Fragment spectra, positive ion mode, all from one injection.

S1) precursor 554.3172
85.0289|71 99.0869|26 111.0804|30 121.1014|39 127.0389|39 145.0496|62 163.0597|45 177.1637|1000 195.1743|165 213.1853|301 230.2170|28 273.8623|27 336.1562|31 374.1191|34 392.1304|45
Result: Likely formula C25H44O12 ([M+NH4]+, ion C25H48NO12+). RT 239 s.
Peaks: 85.0289 = C4H5O2+; 145.0496 = C6H9O4+; 163.0597 = C6H11O5+; 177.1637 = C13H21+; 195.1743 = C13H23O+; 213.1853 = C13H25O2+

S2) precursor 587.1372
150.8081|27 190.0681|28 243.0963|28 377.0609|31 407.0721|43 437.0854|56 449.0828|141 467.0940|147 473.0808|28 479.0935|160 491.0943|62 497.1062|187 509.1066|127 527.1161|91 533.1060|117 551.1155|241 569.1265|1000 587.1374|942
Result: Formula C26H28O14, ion [M+Na]+. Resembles Schaftoside (OC1C(CO)OC(c2c(O)c(C3OCC(O)C(O)C3O)c3oc(-c4ccc(O)cc4)cc(=O)c3c2O)C(O)C1O) but not peak for peak; possibly an isomer. The spectrum does not separate it from Isoschaftoside (O=c1cc(-c2ccc(O)cc2)oc2c(C3OC(CO)C(O)C(O)C3O)c(O)c(C3OCC(O)C(O)C3O)c(O)c12). (Flavonoids). RT 240 s.
Peaks: 407.0721 = C20H16NaO8+; 449.0828 = C22H18NaO9+; 467.0940 = C22H20NaO10+; 479.0935 = C23H20NaO10+; 527.1161 = C24H24NaO12+ (loss of C2H4O2); 569.1265 = C26H26NaO13+ (loss of H2O); 587.1374 = C26H28NaO14+ (precursor)

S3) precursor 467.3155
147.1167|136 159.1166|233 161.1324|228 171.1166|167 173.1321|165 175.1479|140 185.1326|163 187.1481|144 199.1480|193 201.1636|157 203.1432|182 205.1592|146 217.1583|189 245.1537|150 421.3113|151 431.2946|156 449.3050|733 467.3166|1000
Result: Ion formula C30H43O4+; adduct and structure open. RT 353 s.
Peaks: 147.1167 = C11H15+; 159.1166 = C12H15+; 161.1324 = C12H17+; 171.1166 = C13H15+; 173.1321 = C13H17+; 175.1479 = C13H19+; 185.1326 = C14H17+; 187.1481 = C14H19+; 199.1480 = C15H19+; 201.1636 = C15H21+; 203.1432 = C14H19O+; 205.1592 = C14H21O+; 217.1583 = C15H21O+; 245.1537 = C16H21O2+; 421.3113 = C29H41O2+ (loss of CH2O2); 431.2946 = C30H39O2+ (loss of 2 H2O); 449.3050 = C30H41O3+ (loss of H2O); 467.3166 = C30H43O4+ (precursor)

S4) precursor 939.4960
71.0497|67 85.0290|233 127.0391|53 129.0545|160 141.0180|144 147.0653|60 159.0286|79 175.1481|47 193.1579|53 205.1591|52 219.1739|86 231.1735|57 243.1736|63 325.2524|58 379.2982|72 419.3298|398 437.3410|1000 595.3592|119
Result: Ion formula C48H75O18+; adduct and structure open. RT 366 s.
Peaks: 71.0497 = C4H7O+; 85.0290 = C4H5O2+; 127.0391 = C6H7O3+; 129.0545 = C6H9O3+; 141.0180 = C6H5O4+; 147.0653 = C6H11O4+; 159.0286 = C6H7O5+; 175.1481 = C13H19+; 193.1579 = C13H21O+; 205.1591 = C14H21O+; 219.1739 = C15H23O+; 231.1735 = C16H23O+; 243.1736 = C17H23O+; 325.2524 = C23H33O+; 379.2982 = C27H39O+; 419.3298 = C30H43O+; 437.3410 = C30H45O2+

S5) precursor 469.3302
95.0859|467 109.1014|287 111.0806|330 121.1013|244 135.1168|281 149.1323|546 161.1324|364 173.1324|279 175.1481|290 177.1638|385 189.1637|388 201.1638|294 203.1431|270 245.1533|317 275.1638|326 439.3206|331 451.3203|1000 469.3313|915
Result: Ion formula C30H45O4+; adduct and structure open. Class: Prenol lipids. Possibly formed in the source. RT 362 s.
Peaks: 95.0859 = C7H11+; 109.1014 = C8H13+; 111.0806 = C7H11O+; 121.1013 = C9H13+; 135.1168 = C10H15+; 149.1323 = C11H17+; 161.1324 = C12H17+; 173.1324 = C13H17+; 175.1481 = C13H19+; 177.1638 = C13H21+; 189.1637 = C14H21+; 201.1638 = C15H21+; 203.1431 = C14H19O+; 245.1533 = C16H21O2+; 275.1638 = C17H23O3+; 439.3206 = C29H43O3+ (loss of CH2O); 451.3203 = C30H43O3+ (loss of H2O); 469.3313 = C30H45O4+ (precursor)

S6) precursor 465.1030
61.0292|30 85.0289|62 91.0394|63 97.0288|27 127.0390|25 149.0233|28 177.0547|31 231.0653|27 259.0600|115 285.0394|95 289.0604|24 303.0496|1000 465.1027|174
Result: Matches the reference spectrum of Hyperoside. Formula C21H20O12, ion [M+H]+, structure O=c1c(OC2OC(CO)C(O)C(O)C2O)c(-c2ccc(O)c(O)c2)oc2cc(O)cc(O)c12. The isomer Isoquercitroside (O=c1c(OC2OC(C(O)CO)C(O)C2O)c(-c2ccc(O)c(O)c2)oc2cc(O)cc(O)c12) fits about as well. Belongs to Phenylpropanoids and polyketides > Flavonoids. RT 302 s.
Peaks: 61.0292 = C2H5O2+; 85.0289 = C4H5O2+; 91.0394 = C3H7O3+; 97.0288 = C5H5O2+; 127.0390 = C6H7O3+; 303.0496 = C15H11O7+; 465.1027 = C21H21O12+ (precursor)

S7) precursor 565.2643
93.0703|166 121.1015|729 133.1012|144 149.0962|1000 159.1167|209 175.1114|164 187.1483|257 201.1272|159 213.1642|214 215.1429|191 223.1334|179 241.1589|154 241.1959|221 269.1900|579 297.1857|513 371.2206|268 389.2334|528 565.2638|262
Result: Ion formula C29H41O11+; adduct and structure open. RT 349 s.
Peaks: 93.0703 = C7H9+; 121.1015 = C9H13+; 133.1012 = C10H13+; 149.0962 = C10H13O+; 159.1167 = C12H15+; 175.1114 = C12H15O+; 187.1483 = C14H19+; 201.1272 = C14H17O+; 213.1642 = C16H21+; 215.1429 = C15H19O+; 223.1334 = C13H19O3+; 241.1589 = C17H21O+; 241.1959 = C18H25+; 269.1900 = C19H25O+; 297.1857 = C20H25O2+; 371.2206 = C23H31O4+; 389.2334 = C23H33O5+; 565.2638 = C29H41O11+ (precursor)

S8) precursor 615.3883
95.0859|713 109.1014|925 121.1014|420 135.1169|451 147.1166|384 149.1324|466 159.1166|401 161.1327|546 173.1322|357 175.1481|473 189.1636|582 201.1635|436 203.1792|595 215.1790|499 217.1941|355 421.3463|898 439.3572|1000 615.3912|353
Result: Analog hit: a known compound | CC(=O)OCC1(C)C(OC(C)=O)CCC2(C)CC3CCC4C(=CC(=O)C5C(C)(C)C(OC(C)=O)CCC45C)CC3(C)CC21 | [M+H]+ | delta +15.9949 | +O. So [M+H]+ of C36H54O8. Probably an extra oxygen (hydroxylated or oxidized form); the site is not known. The link is tentative. RT 335 s.
Peaks: 95.0859 = C7H11+; 109.1014 = C8H13+; 121.1014 = C9H13+; 135.1169 = C10H15+; 147.1166 = C11H15+; 149.1324 = C11H17+; 159.1166 = C12H15+; 161.1327 = C12H17+; 173.1322 = C13H17+; 175.1481 = C13H19+; 189.1636 = C14H21+; 201.1635 = C15H21+; 203.1792 = C15H23+; 215.1790 = C16H23+; 217.1941 = C16H25+; 421.3463 = C30H45O+; 439.3572 = C30H47O2+; 615.3912 = C36H55O8+ (precursor)

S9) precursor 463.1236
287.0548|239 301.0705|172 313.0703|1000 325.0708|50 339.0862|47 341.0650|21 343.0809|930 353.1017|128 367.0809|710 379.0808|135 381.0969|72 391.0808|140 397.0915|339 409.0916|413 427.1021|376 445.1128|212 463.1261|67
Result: Ion formula C22H23O11+; adduct and structure open. Class: Flavonoids. RT 271 s.
Peaks: 287.0548 = C15H11O6+; 301.0705 = C16H13O6+; 313.0703 = C17H13O6+; 325.0708 = C18H13O6+; 339.0862 = C19H15O6+; 343.0809 = C18H15O7+; 353.1017 = C20H17O6+; 367.0809 = C20H15O7+ (loss of C2H8O4); 379.0808 = C21H15O7+ (loss of CH8O4); 381.0969 = C21H17O7+ (loss of CH6O4); 391.0808 = C22H15O7+ (loss of H8O4); 397.0915 = C21H17O8+ (loss of CH6O3); 409.0916 = C22H17O8+ (loss of 3 H2O); 427.1021 = C22H19O9+ (loss of 2 H2O); 445.1128 = C22H21O10+ (loss of H2O); 463.1261 = C22H23O11+ (precursor)

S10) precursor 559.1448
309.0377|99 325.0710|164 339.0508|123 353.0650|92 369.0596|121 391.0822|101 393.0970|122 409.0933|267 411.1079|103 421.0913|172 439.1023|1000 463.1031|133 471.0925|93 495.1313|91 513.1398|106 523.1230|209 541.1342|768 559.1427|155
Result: Best ion formula, uncertain: C27H27O13+. RT 296 s.
Peaks: 325.0710 = C18H13O6+; 339.0508 = C18H11O7+; 353.0650 = C19H13O7+; 369.0596 = C19H13O8+; 391.0822 = C22H15O7+; 393.0970 = C22H17O7+; 409.0933 = C22H17O8+; 411.1079 = C22H19O8+; 421.0913 = C23H17O8+; 439.1023 = C23H19O9+; 463.1031 = C25H19O9+ (loss of C2H8O4); 471.0925 = C23H19O11+ (loss of C4H8O2); 495.1313 = C26H23O10+ (loss of CH2O2 + H2O); 513.1398 = C26H25O11+ (loss of CH2O2); 523.1230 = C27H23O11+ (loss of 2 H2O); 541.1342 = C27H25O12+ (loss of H2O); 559.1427 = C27H27O13+ (precursor)

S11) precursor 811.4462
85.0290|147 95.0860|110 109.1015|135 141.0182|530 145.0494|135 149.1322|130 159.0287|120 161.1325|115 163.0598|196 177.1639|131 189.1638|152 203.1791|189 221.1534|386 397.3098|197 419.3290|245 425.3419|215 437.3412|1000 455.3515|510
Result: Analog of (3beta,5xi,9xi)-3-{[2-O-(beta-D-Glucopyranosyl)-beta-D-glucopyranosyl]oxy}-23-hydroxyolean-12-en-28-oic acid (CC1(C)CCC2(C(=O)O)CCC3(C)C(=CCC4C5(C)CCC(OC6OC(CO)C(O)C(O)C6OC6OC(CO)C(O)C(O)C6O)C(C)(CO)C5CCC43C)C2C1); mass difference +13.9793, +O -H2. Formula C42H66O15, [M+H]+. Suggests CH2 oxidized to a carbonyl. The link is tentative. RT 359 s.
Peaks: 85.0290 = C4H5O2+; 95.0860 = C7H11+; 109.1015 = C8H13+; 141.0182 = C6H5O4+; 145.0494 = C6H9O4+; 149.1322 = C11H17+; 159.0287 = C6H7O5+; 161.1325 = C12H17+; 163.0598 = C6H11O5+; 177.1639 = C13H21+; 189.1638 = C14H21+; 203.1791 = C15H23+; 221.1534 = C14H21O2+; 397.3098 = C27H41O2+; 425.3419 = C29H45O2+; 437.3412 = C30H45O2+; 455.3515 = C30H47O3+

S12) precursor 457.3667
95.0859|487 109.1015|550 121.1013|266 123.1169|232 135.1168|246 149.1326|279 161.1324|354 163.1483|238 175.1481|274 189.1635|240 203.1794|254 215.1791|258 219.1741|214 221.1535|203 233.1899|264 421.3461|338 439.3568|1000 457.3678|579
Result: Ion formula C30H49O3+; adduct and structure open. RT 336 s.
Peaks: 95.0859 = C7H11+; 109.1015 = C8H13+; 121.1013 = C9H13+; 123.1169 = C9H15+; 135.1168 = C10H15+; 149.1326 = C11H17+; 161.1324 = C12H17+; 163.1483 = C12H19+; 175.1481 = C13H19+; 189.1635 = C14H21+; 203.1794 = C15H23+; 215.1791 = C16H23+; 219.1741 = C15H23O+; 221.1535 = C14H21O2+; 233.1899 = C16H25O+; 421.3461 = C30H45O+ (loss of 2 H2O); 439.3568 = C30H47O2+ (loss of H2O); 457.3678 = C30H49O3+ (precursor)

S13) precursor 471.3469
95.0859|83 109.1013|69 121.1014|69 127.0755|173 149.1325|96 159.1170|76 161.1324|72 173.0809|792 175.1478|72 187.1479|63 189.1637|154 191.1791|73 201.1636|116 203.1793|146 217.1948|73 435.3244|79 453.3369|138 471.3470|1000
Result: Ion formula C30H47O4+; adduct and structure open. RT 367 s.
Peaks: 95.0859 = C7H11+; 109.1013 = C8H13+; 121.1014 = C9H13+; 127.0755 = C7H11O2+; 149.1325 = C11H17+; 159.1170 = C12H15+; 161.1324 = C12H17+; 173.0809 = C8H13O4+; 175.1478 = C13H19+; 187.1479 = C14H19+; 189.1637 = C14H21+; 191.1791 = C14H23+; 201.1636 = C15H21+; 203.1793 = C15H23+; 217.1948 = C16H25+; 435.3244 = C30H43O2+ (loss of 2 H2O); 453.3369 = C30H45O3+ (loss of H2O); 471.3470 = C30H47O4+ (precursor)

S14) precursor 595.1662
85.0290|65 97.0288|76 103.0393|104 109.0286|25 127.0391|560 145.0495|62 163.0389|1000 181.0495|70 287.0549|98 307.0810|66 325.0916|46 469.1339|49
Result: Ion formula C27H31O15+; adduct and structure open. RT 288 s.
Peaks: 85.0290 = C4H5O2+; 97.0288 = C5H5O2+; 103.0393 = C4H7O3+; 127.0391 = C6H7O3+; 145.0495 = C6H9O4+; 163.0389 = C9H7O3+; 181.0495 = C9H9O4+; 287.0549 = C15H11O6+; 307.0810 = C15H15O7+; 325.0916 = C15H17O8+; 469.1339 = C21H25O12+

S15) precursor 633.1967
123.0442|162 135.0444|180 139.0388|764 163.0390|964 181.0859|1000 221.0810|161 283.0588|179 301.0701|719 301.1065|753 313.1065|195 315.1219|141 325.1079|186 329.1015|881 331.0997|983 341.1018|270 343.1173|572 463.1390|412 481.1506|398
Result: Likely formula C34H32O12 ([M+H]+, ion C34H33O12+). RT 267 s.
Peaks: 123.0442 = C7H7O2+; 135.0444 = C8H7O2+; 139.0388 = C7H7O3+; 163.0390 = C9H7O3+; 181.0859 = C10H13O3+; 221.0810 = C12H13O4+; 283.0588 = C16H11O5+; 301.0701 = C16H13O6+; 301.1065 = C17H17O5+; 313.1065 = C18H17O5+; 315.1219 = C18H19O5+; 325.1079 = C19H17O5+; 329.1015 = C18H17O6+; 341.1018 = C19H17O6+; 343.1173 = C19H19O6+; 463.1390 = C26H23O8+; 481.1506 = C26H25O9+

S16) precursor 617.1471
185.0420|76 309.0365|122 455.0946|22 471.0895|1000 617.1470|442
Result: Kaempferol-3-O-glucoside-7-O-rhamnoside, CC1OC(Oc2cc(O)c3c(=O)c(OC4OC(CO)C(O)C(O)C4O)c(-c4ccc(O)cc4)oc3c2)C(O)C(O)C1O or a close isomer (C27H30O15, [M+Na]+). RT 251 s.
Peaks: 185.0420 = C6H10NaO5+; 309.0365 = C15H10NaO6+; 471.0895 = C21H20NaO11+; 617.1470 = C27H30NaO15+ (precursor)
Chance of each structure for C27H30O15 [M+Na]+: Kaempferol-3-O-glucoside-7-O-rhamnoside, CC1OC(Oc2cc(O)c3c(=O)c(OC4OC(CO)C(O)C(O)C4O)c(-c4ccc(O)cc4)oc3c2)C(O)C(O)C1O: 31%; kaempferol 3-O-rhamnoside-7-O-glucoside, CC1OC(Oc2c(-c3ccc(O)cc3)oc3cc(OC4OC(CO)C(O)C(O)C4O)cc(O)c3c2=O)C(O)C(O)C1O: 11%; CC1OC(Oc2cc(O)cc3oc(-c4ccc(O)cc4)c(OC4OC(CO)C(O)C(O)C4O)c(=O)c23)C(O)C(O)C1O: 3%; none of these: 55%

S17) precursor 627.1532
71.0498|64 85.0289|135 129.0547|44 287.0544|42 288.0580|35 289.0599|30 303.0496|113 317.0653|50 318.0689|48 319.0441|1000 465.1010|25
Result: Ion formula C27H31O17+; adduct and structure open. Class: Flavonoids. RT 249 s.
Peaks: 71.0498 = C4H7O+; 85.0289 = C4H5O2+; 129.0547 = C6H9O3+; 287.0544 = C15H11O6+; 303.0496 = C15H11O7+; 317.0653 = C16H13O7+; 319.0441 = C15H11O8+

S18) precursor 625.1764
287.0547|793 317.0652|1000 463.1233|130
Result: Ion formula C28H33O16+; adduct and structure open. Class: Flavonoids. RT 250 s.
Peaks: 287.0547 = C15H11O6+; 317.0652 = C16H13O7+; 463.1233 = C22H23O11+

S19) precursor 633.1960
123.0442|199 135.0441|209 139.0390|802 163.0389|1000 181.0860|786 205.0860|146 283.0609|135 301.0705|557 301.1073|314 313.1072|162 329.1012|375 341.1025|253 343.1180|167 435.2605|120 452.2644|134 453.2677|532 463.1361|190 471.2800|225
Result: Likely formula C34H32O12 ([M+H]+, ion C34H33O12+). RT 292 s.
Peaks: 123.0442 = C7H7O2+; 135.0441 = C8H7O2+; 139.0390 = C7H7O3+; 163.0389 = C9H7O3+; 181.0860 = C10H13O3+; 205.0860 = C12H13O3+; 283.0609 = C16H11O5+; 301.0705 = C16H13O6+; 301.1073 = C17H17O5+; 313.1072 = C18H17O5+; 329.1012 = C18H17O6+; 341.1025 = C19H17O6+; 343.1180 = C19H19O6+

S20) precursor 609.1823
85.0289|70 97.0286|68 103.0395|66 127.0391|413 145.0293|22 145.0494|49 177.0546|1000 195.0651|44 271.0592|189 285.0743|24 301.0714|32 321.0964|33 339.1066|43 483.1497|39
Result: Likely formula C28H32O15 ([M+H]+, ion C28H33O15+). RT 311 s.
Peaks: 85.0289 = C4H5O2+; 97.0286 = C5H5O2+; 103.0395 = C4H7O3+; 127.0391 = C6H7O3+; 145.0494 = C6H9O4+; 177.0546 = C10H9O3+; 195.0651 = C10H11O4+; 271.0592 = C15H11O5+; 339.1066 = C16H19O8+

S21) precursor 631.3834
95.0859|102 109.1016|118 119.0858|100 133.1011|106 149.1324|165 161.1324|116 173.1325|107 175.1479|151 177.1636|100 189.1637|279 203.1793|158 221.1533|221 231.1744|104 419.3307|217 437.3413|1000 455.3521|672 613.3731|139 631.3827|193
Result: Ion formula C36H55O9+; adduct and structure open. RT 358 s.
Peaks: 95.0859 = C7H11+; 109.1016 = C8H13+; 119.0858 = C9H11+; 133.1011 = C10H13+; 149.1324 = C11H17+; 161.1324 = C12H17+; 173.1325 = C13H17+; 175.1479 = C13H19+; 177.1636 = C13H21+; 189.1637 = C14H21+; 203.1793 = C15H23+; 221.1533 = C14H21O2+; 231.1744 = C16H23O+; 419.3307 = C30H43O+; 437.3413 = C30H45O2+; 455.3521 = C30H47O3+; 613.3731 = C36H53O8+ (loss of H2O); 631.3827 = C36H55O9+ (precursor)

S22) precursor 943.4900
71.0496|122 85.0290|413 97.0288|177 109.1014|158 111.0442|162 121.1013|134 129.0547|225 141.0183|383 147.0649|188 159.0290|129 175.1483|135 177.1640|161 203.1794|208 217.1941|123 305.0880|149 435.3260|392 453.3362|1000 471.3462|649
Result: Likely formula C47H74O19 ([M+H]+, ion C47H75O19+). RT 348 s.
Peaks: 71.0496 = C4H7O+; 85.0290 = C4H5O2+; 97.0288 = C5H5O2+; 109.1014 = C8H13+; 111.0442 = C6H7O2+; 121.1013 = C9H13+; 129.0547 = C6H9O3+; 141.0183 = C6H5O4+; 147.0649 = C6H11O4+; 159.0290 = C6H7O5+; 175.1483 = C13H19+; 177.1640 = C13H21+; 203.1794 = C15H23+; 217.1941 = C16H25+; 305.0880 = C12H17O9+; 435.3260 = C30H43O2+; 453.3362 = C30H45O3+; 471.3462 = C30H47O4+

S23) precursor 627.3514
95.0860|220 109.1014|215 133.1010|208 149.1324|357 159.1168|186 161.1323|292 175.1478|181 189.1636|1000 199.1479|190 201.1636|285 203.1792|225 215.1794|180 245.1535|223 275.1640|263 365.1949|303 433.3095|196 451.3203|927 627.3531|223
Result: Ion formula C36H51O9+; adduct and structure open. RT 362 s.
Peaks: 95.0860 = C7H11+; 109.1014 = C8H13+; 133.1010 = C10H13+; 149.1324 = C11H17+; 159.1168 = C12H15+; 161.1323 = C12H17+; 175.1478 = C13H19+; 189.1636 = C14H21+; 199.1479 = C15H19+; 201.1636 = C15H21+; 203.1792 = C15H23+; 215.1794 = C16H23+; 245.1535 = C16H21O2+; 275.1640 = C17H23O3+; 365.1949 = C20H29O6+; 433.3095 = C30H41O2+; 451.3203 = C30H43O3+; 627.3531 = C36H51O9+ (precursor)

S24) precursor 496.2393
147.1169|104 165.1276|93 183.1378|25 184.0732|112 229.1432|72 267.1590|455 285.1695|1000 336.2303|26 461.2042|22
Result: Likely formula C21H34O12 ([M+NH4]+, ion C21H38NO12+). RT 322 s.
Peaks: 147.1169 = C11H15+; 165.1276 = C11H17O+; 184.0732 = C9H12O4+•; 229.1432 = C12H21O4+; 267.1590 = C15H23O4+; 285.1695 = C15H25O5+

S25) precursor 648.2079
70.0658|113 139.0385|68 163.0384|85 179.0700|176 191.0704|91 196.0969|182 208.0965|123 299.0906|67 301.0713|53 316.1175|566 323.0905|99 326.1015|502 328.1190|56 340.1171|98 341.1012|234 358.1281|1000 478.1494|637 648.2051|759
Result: Likely formula C34H33NO12 ([M+H]+, ion C34H34NO12+). RT 116 s.
Peaks: 70.0658 = C4H8N+; 139.0385 = C7H7O3+; 163.0384 = C9H7O3+; 179.0700 = C10H11O3+; 191.0704 = C11H11O3+; 196.0969 = C10H14NO3+; 208.0965 = C11H14NO3+; 299.0906 = C17H15O5+; 301.0713 = C16H13O6+; 316.1175 = C17H18NO5+; 323.0905 = C19H15O5+; 326.1015 = C18H16NO5+; 328.1190 = C18H18NO5+; 340.1171 = C19H18NO5+; 341.1012 = C19H17O6+; 358.1281 = C19H20NO6+; 478.1494 = C26H24NO8+; 648.2051 = C34H34NO12+ (precursor)

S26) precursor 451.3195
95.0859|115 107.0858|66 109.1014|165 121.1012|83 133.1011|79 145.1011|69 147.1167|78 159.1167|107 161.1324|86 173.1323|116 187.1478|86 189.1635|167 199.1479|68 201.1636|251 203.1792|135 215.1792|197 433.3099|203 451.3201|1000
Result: Level 3: related to the [M+H]+ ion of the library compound, CC(=CCCC(C)C1CCC2(C)C3=CCC4C(C)(C)C(=O)CCC4(C)C3CCC12C)C(=O)O, with -H4 (-4.0313 Da). Ion C30H43O3+, neutral C30H42O3. Treat the relationship as a lead only. May be an in-source fragment of S23. RT 362 s.
Peaks: 95.0859 = C7H11+; 107.0858 = C8H11+; 109.1014 = C8H13+; 121.1012 = C9H13+; 133.1011 = C10H13+; 145.1011 = C11H13+; 147.1167 = C11H15+; 159.1167 = C12H15+; 161.1324 = C12H17+; 173.1323 = C13H17+; 187.1478 = C14H19+; 189.1635 = C14H21+; 199.1479 = C15H19+; 201.1636 = C15H21+; 203.1792 = C15H23+; 215.1792 = C16H23+; 433.3099 = C30H41O2+ (loss of H2O); 451.3201 = C30H43O3+ (precursor)

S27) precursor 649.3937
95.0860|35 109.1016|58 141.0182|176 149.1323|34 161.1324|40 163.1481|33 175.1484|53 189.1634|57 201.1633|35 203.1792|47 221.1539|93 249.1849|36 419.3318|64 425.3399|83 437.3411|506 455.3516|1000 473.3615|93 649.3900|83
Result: Likely formula C36H56O10 ([M+H]+, ion C36H57O10+). RT 358 s.
Peaks: 109.1016 = C8H13+; 141.0182 = C6H5O4+; 161.1324 = C12H17+; 175.1484 = C13H19+; 189.1634 = C14H21+; 203.1792 = C15H23+; 221.1539 = C14H21O2+; 419.3318 = C30H43O+; 425.3399 = C29H45O2+; 437.3411 = C30H45O2+; 455.3516 = C30H47O3+; 473.3615 = C30H49O4+; 649.3900 = C36H57O10+ (precursor)

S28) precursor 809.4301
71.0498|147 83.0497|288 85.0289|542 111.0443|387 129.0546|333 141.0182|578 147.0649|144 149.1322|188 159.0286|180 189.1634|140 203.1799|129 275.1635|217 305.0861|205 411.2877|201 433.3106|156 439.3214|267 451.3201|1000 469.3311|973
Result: Likely formula C42H64O15 ([M+H]+, ion C42H65O15+). RT 361 s.
Peaks: 71.0498 = C4H7O+; 83.0497 = C5H7O+; 85.0289 = C4H5O2+; 111.0443 = C6H7O2+; 129.0546 = C6H9O3+; 141.0182 = C6H5O4+; 147.0649 = C6H11O4+; 149.1322 = C11H17+; 159.0286 = C6H7O5+; 189.1634 = C14H21+; 203.1799 = C15H23+; 275.1635 = C17H23O3+; 305.0861 = C12H17O9+; 411.2877 = C27H39O3+; 433.3106 = C30H41O2+; 439.3214 = C29H43O3+; 451.3201 = C30H43O3+; 469.3311 = C30H45O4+

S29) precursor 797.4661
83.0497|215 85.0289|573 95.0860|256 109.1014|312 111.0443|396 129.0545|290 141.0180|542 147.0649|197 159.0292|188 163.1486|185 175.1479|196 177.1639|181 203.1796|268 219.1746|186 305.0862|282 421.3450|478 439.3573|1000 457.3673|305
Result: Likely formula C42H68O14 ([M+H]+, ion C42H69O14+). Class: Prenol lipids. RT 335 s.
Peaks: 83.0497 = C5H7O+; 85.0289 = C4H5O2+; 95.0860 = C7H11+; 109.1014 = C8H13+; 111.0443 = C6H7O2+; 129.0545 = C6H9O3+; 141.0180 = C6H5O4+; 147.0649 = C6H11O4+; 159.0292 = C6H7O5+; 163.1486 = C12H19+; 175.1479 = C13H19+; 177.1639 = C13H21+; 203.1796 = C15H23+; 219.1746 = C15H23O+; 305.0862 = C12H17O9+; 421.3450 = C30H45O+; 439.3573 = C30H47O2+; 457.3673 = C30H49O3+

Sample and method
Source: Robinia viscosa
Acquired on: Orbitrap Fusion
Setting: botanical garden, adult live plants
Dataset: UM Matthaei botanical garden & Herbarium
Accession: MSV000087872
